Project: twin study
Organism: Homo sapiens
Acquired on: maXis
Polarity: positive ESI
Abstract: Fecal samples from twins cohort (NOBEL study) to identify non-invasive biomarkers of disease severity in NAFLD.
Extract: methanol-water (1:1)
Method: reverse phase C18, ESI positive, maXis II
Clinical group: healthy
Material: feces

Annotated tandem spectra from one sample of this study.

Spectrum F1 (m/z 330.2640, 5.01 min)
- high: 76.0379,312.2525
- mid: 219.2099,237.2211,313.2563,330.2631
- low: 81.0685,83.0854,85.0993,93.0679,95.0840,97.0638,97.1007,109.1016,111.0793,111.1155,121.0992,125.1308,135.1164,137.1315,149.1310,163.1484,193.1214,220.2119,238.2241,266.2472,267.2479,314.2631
3-hydroxyhexadecanoyl glycine, C18H35NO4, [M+H]+, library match (level 2). SMILES CCCCCCCCCCCCCC(O)CC(=O)NCC(=O)O Chain isomers are possible. (Carboxylic acids and derivatives).
Annotated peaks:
- 330.2631: precursor
- 312.2525: C18H34NO3+ loss of H2O
- 266.2472: C17H32NO+ loss of CH2O2 + H2O
- 237.2211: C16H29O+ loss of C2H7NO3
- 219.2099: C16H27+
- 149.1310: C11H17+
- 137.1315: C10H17+
- 135.1164: C10H15+
- 125.1308: C9H17+
- 111.1155: C8H15+
- 111.0793: C7H11O+
- 97.1007: C7H13+
- 97.0638: C6H9O+
- 95.0840: C7H11+
- 83.0854: C6H11+
- 81.0685: C6H9+
- 76.0379: C2H6NO2+

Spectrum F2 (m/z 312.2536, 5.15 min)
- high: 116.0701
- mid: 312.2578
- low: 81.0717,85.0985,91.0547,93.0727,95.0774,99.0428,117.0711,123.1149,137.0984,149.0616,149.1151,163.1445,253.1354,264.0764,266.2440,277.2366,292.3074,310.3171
The ion is C18H34NO3+. Estimated probability 0.96.
Annotated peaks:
- 116.0701: C5H10NO2+
- 99.0428: C5H7O2+

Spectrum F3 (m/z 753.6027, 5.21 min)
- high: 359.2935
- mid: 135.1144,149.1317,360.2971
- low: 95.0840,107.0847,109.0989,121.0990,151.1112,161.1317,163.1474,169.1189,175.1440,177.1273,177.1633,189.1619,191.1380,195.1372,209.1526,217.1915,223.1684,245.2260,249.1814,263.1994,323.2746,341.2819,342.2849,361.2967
The ion is C48H81O6+. Estimated probability 1.00.
Annotated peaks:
- 359.2935: C24H39O2+
- 341.2819: C24H37O+
- 223.1684: C14H23O2+
- 209.1526: C13H21O2+
- 195.1372: C12H19O2+
- 189.1619: C14H21+
- 177.1633: C13H21+
- 177.1273: C12H17O+
- 163.1474: C12H19+
- 161.1317: C12H17+
- 149.1317: C11H17+
- 107.0847: C8H11+
- 95.0840: C7H11+

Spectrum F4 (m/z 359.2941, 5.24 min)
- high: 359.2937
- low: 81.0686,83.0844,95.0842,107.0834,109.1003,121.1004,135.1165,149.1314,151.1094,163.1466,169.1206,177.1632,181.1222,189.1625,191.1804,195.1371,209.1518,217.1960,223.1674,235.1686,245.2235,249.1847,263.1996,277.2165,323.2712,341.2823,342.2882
The ion is C24H39O2+. Class: Steroids and steroid derivatives. Estimated probability 1.00.
Annotated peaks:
- 359.2937: precursor
- 341.2823: C24H37O+ loss of H2O
- 323.2712: C24H35+ loss of 2 H2O
- 263.1996: C17H27O2+ loss of C7H12
- 249.1847: C16H25O2+
- 245.2235: C18H29+
- 235.1686: C15H23O2+
- 223.1674: C14H23O2+
- 209.1518: C13H21O2+
- 195.1371: C12H19O2+
- 189.1625: C14H21+
- 181.1222: C11H17O2+
- 177.1632: C13H21+
- 169.1206: C10H17O2+
- 163.1466: C12H19+
- 149.1314: C11H17+
- 135.1165: C10H15+
- 121.1004: C9H13+
- 109.1003: C8H13+
- 95.0842: C7H11+
- 83.0844: C6H11+
- 81.0686: C6H9+

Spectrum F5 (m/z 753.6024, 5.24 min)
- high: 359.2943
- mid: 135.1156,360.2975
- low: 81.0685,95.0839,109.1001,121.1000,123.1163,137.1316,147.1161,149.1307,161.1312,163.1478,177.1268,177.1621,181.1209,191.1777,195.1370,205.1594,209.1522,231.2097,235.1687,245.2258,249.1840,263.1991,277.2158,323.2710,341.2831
The ion is C48H81O6+. Class: Steroids and steroid derivatives. Estimated probability 1.00.
Annotated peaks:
- 359.2943: C24H39O2+
- 341.2831: C24H37O+
- 323.2710: C24H35+
- 277.2158: C18H29O2+
- 263.1991: C17H27O2+
- 249.1840: C16H25O2+
- 245.2258: C18H29+
- 195.1370: C12H19O2+
- 181.1209: C11H17O2+
- 177.1621: C13H21+
- 163.1478: C12H19+
- 149.1307: C11H17+
- 137.1316: C10H17+
- 135.1156: C10H15+
- 123.1163: C9H15+
- 121.1000: C9H13+
- 109.1001: C8H13+
- 95.0839: C7H11+
- 81.0685: C6H9+

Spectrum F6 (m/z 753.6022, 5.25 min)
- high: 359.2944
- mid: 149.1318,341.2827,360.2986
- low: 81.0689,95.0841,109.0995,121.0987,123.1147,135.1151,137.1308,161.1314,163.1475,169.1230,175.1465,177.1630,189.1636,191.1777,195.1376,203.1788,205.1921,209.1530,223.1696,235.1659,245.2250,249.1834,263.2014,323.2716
The ion is C48H81O6+. Class: Steroids and steroid derivatives. Estimated probability 1.00.
Annotated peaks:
- 359.2944: C24H39O2+
- 341.2827: C24H37O+
- 323.2716: C24H35+
- 249.1834: C16H25O2+
- 209.1530: C13H21O2+
- 203.1788: C15H23+
- 195.1376: C12H19O2+
- 191.1777: C14H23+
- 177.1630: C13H21+
- 163.1475: C12H19+
- 149.1318: C11H17+
- 135.1151: C10H15+
- 109.0995: C8H13+
- 95.0841: C7H11+
- 81.0689: C6H9+

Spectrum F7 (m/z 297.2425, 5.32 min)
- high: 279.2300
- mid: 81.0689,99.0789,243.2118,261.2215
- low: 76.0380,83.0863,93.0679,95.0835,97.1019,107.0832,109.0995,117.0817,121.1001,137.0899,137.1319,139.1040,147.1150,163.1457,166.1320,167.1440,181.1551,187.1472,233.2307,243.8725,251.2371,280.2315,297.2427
The ion is C18H33O3+. Estimated probability 1.00.
Annotated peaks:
- 297.2427: precursor
- 279.2300: C18H31O2+ loss of H2O
- 147.1150: C11H15+
- 137.1319: C10H17+
- 121.1001: C9H13+
- 109.0995: C8H13+
- 99.0789: C6H11O+
- 81.0689: C6H9+

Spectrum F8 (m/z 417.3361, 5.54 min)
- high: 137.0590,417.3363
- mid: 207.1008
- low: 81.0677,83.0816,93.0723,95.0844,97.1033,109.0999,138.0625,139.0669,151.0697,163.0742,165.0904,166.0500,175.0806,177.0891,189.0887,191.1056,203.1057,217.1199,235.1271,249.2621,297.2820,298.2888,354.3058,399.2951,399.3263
The ion is C27H45O3+. Estimated probability 0.99.
Annotated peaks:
- 417.3363: precursor
- 217.1199: C14H17O2+
- 207.1008: C12H15O3+
- 203.1057: C13H15O2+
- 191.1056: C12H15O2+
- 189.0887: C12H13O2+
- 177.0891: C11H13O2+
- 165.0904: C10H13O2+
- 163.0742: C10H11O2+
- 137.0590: C8H9O2+
- 109.0999: C8H13+
- 95.0844: C7H11+

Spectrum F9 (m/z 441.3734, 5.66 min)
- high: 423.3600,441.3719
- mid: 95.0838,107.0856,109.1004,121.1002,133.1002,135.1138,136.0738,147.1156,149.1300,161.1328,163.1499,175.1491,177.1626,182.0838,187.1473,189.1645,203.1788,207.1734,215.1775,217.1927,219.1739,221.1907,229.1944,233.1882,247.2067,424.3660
The ion is C30H49O2+. Class: Prenol lipids. Estimated probability 1.00.
Annotated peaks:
- 441.3719: precursor
- 423.3600: C30H47O+ loss of H2O
- 233.1882: C16H25O+
- 229.1944: C17H25+
- 219.1739: C15H23O+
- 217.1927: C16H25+
- 215.1775: C16H23+
- 207.1734: C14H23O+
- 203.1788: C15H23+
- 187.1473: C14H19+
- 177.1626: C13H21+
- 147.1156: C11H15+
- 133.1002: C10H13+
- 121.1002: C9H13+
- 109.1004: C8H13+
- 107.0856: C8H11+

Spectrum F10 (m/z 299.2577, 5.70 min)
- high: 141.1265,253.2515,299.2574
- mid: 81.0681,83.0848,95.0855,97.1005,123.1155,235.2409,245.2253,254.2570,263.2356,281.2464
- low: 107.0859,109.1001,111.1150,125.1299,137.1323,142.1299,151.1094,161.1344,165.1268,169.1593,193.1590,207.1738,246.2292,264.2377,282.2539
The ion is C18H35O3+. Class: Fatty Acyls. Estimated probability 1.00.
Annotated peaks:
- 299.2574: precursor
- 281.2464: C18H33O2+ loss of H2O
- 263.2356: C18H31O+ loss of 2 H2O
- 253.2515: C17H33O+ loss of CH2O2
- 245.2253: C18H29+ loss of 3 H2O
- 235.2409: C17H31+ loss of CH2O2 + H2O
- 141.1265: C9H17O+
- 137.1323: C10H17+
- 123.1155: C9H15+
- 109.1001: C8H13+
- 107.0859: C8H11+
- 97.1005: C7H13+
- 95.0855: C7H11+
- 83.0848: C6H11+

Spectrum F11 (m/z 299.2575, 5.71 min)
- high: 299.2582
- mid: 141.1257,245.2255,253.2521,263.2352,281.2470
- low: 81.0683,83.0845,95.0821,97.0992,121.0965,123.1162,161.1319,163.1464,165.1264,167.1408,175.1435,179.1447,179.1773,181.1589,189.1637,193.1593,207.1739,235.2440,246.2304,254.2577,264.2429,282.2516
The ion is C18H35O3+. Estimated probability 1.00.
Annotated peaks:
- 299.2582: precursor
- 281.2470: C18H33O2+ loss of H2O
- 263.2352: C18H31O+ loss of 2 H2O
- 253.2521: C17H33O+ loss of CH2O2
- 245.2255: C18H29+ loss of 3 H2O
- 179.1773: C13H23+
- 163.1464: C12H19+
- 161.1319: C12H17+
- 141.1257: C9H17O+
- 123.1162: C9H15+
- 83.0845: C6H11+

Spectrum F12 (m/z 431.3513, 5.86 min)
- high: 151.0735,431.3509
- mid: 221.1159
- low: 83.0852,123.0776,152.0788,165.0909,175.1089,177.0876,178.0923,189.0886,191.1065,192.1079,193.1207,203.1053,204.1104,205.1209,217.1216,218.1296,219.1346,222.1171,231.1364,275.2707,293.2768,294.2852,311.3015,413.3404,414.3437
The ion is C28H47O3+. Class: Prenol lipids. Estimated probability 1.00.
Annotated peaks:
- 431.3509: precursor
- 413.3404: C28H45O2+ loss of H2O
- 231.1364: C15H19O2+
- 221.1159: C13H17O3+
- 217.1216: C14H17O2+
- 205.1209: C13H17O2+
- 203.1053: C13H15O2+
- 191.1065: C12H15O2+
- 165.0909: C10H13O2+
- 151.0735: C9H11O2+
- 83.0852: C6H11+

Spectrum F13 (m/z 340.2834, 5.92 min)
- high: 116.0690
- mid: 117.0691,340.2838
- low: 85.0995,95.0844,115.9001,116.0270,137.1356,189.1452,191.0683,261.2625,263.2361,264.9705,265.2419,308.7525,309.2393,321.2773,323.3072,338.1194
The ion is C20H38NO3+. Estimated probability 0.95.
Annotated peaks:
- 340.2838: precursor
- 309.2393: C19H33O3+ loss of CH5N
- 263.2361: C18H31O+ loss of C2H7NO2
- 117.0691: C9H9+
- 116.0690: C5H10NO2+
- 95.0844: C7H11+

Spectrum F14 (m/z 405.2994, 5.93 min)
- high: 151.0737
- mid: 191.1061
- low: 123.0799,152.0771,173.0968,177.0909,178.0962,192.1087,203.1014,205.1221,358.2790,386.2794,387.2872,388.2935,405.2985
The ion is C25H41O4+. Class: Prenol lipids. Estimated probability 1.00.
Annotated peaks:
- 405.2985: precursor
- 387.2872: C25H39O3+ loss of H2O
- 191.1061: C12H15O2+
- 177.0909: C11H13O2+
- 151.0737: C9H11O2+
- 123.0799: C8H11O+

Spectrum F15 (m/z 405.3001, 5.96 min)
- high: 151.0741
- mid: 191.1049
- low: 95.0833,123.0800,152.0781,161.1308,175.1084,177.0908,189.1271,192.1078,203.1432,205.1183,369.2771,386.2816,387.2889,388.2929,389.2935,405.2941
The ion is C25H41O4+. Class: Prenol lipids. Estimated probability 1.00.
Annotated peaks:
- 405.2941: precursor
- 387.2889: C25H39O3+ loss of H2O
- 191.1049: C12H15O2+
- 151.0741: C9H11O2+
- 123.0800: C8H11O+

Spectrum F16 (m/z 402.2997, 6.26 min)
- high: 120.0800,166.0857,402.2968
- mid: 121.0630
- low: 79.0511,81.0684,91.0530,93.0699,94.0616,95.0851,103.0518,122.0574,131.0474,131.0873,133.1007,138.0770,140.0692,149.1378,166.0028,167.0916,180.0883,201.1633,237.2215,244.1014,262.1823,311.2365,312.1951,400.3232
Level 3: C25H39NO3 | [M+H]+ | FA 16:1 amide of phenylalanine or isomer. (N-acyl amide).
Annotated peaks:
- 402.2968: precursor
- 166.0857: C9H12NO2+
- 131.0474: C9H7O+
- 120.0800: C8H10N+
- 95.0851: C7H11+
- 93.0699: C7H9+
- 81.0684: C6H9+

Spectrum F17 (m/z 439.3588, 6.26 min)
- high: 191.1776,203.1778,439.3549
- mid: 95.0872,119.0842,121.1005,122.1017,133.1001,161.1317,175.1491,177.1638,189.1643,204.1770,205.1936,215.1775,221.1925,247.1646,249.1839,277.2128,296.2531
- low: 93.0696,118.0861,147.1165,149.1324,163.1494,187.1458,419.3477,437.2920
Ion formula probably C30H47O2+. Class: Prenol lipids. Estimated probability 0.79.
Annotated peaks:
- 439.3549: precursor
- 277.2128: C18H29O2+
- 249.1839: C16H25O2+
- 215.1775: C16H23+
- 205.1936: C15H25+
- 203.1778: C15H23+
- 191.1776: C14H23+
- 187.1458: C14H19+
- 177.1638: C13H21+
- 161.1317: C12H17+
- 149.1324: C11H17+
- 147.1165: C11H15+
- 133.1001: C10H13+
- 121.1005: C9H13+
- 119.0842: C9H11+
- 93.0696: C7H9+

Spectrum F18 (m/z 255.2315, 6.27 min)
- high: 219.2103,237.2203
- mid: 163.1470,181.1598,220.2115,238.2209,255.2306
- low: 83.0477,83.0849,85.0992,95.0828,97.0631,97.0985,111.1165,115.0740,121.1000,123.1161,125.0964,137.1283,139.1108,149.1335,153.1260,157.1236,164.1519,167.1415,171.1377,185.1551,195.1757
The ion is C16H31O2+. Estimated probability 1.00.
Annotated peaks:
- 255.2306: precursor
- 237.2203: C16H29O+ loss of H2O
- 219.2103: C16H27+ loss of 2 H2O
- 171.1377: C10H19O2+ loss of C6H12
- 167.1415: C11H19O+ loss of C5H12O
- 153.1260: C10H17O+
- 139.1108: C9H15O+
- 123.1161: C9H15+
- 121.1000: C9H13+
- 115.0740: C6H11O2+
- 111.1165: C8H15+
- 83.0849: C6H11+
- 83.0477: C5H7O+

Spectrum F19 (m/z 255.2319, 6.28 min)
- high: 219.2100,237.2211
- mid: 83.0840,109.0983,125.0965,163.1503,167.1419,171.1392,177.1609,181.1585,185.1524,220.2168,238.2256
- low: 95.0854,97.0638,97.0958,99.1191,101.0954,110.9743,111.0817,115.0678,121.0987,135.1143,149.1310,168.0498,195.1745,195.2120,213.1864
The ion is C16H31O2+. Estimated probability 1.00.
Annotated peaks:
- 237.2211: C16H29O+ loss of H2O
- 219.2100: C16H27+ loss of 2 H2O
- 185.1524: C11H21O2+ loss of C5H10
- 181.1585: C12H21O+ loss of C4H10O
- 167.1419: C11H19O+ loss of C5H12O
- 101.0954: C6H13O+
- 97.0638: C6H9O+
- 95.0854: C7H11+
- 83.0840: C6H11+
Ranked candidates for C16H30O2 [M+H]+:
- 5-hexadecanolide, CCCCCCCCCCCC1CCCC(=O)O1 (0.21)
- none of these (0.79)

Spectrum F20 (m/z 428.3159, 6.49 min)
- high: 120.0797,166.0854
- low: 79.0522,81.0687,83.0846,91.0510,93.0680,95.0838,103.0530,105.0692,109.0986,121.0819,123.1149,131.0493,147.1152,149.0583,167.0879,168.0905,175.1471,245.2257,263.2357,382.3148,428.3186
Lipid FA 18:2 amide of phenylalanine (C27H41NO3, [M+H]+), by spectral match. The chain is known only by its carbons and double bonds. Belongs to N-acyl amide.
Annotated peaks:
- 263.2357: C18H31O+
- 245.2257: C18H29+
- 175.1471: C13H19+
- 166.0854: C9H12NO2+
- 149.0583: C9H9O2+
- 147.1152: C11H15+
- 131.0493: C9H7O+
- 120.0797: C8H10N+
- 105.0692: C8H9+
- 103.0530: C8H7+
- 83.0846: C6H11+
- 81.0687: C6H9+

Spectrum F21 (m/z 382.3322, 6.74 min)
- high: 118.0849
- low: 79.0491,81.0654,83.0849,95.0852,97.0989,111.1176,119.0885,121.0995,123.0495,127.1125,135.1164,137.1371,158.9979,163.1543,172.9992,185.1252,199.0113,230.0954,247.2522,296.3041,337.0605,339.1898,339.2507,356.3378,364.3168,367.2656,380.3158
Ion C23H44NO3+, likely [M+H]+ of C23H43NO3; structure open. Estimated probability 0.97.
Annotated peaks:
- 364.3168: C23H42NO2+ loss of H2O
- 135.1164: C10H15+
- 121.0995: C9H13+
- 118.0849: C5H12NO2+
- 95.0852: C7H11+
- 83.0849: C6H11+

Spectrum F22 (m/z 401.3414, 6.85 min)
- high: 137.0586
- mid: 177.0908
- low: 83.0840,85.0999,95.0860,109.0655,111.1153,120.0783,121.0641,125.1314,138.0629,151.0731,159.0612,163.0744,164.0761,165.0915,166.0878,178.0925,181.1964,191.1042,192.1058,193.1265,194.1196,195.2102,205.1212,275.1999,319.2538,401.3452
The ion is C27H45O2+. Class: Prenol lipids. Estimated probability 0.99.
Annotated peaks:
- 205.1212: C13H17O2+
- 177.0908: C11H13O2+
- 163.0744: C10H11O2+
- 137.0586: C8H9O2+
Ranked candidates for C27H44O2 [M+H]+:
- CC(=CCCC1(C)CCc2cc(O)cc(C)c2O1)CCCC(C)CCCC(C)C (0.30)
- none of these (0.70)
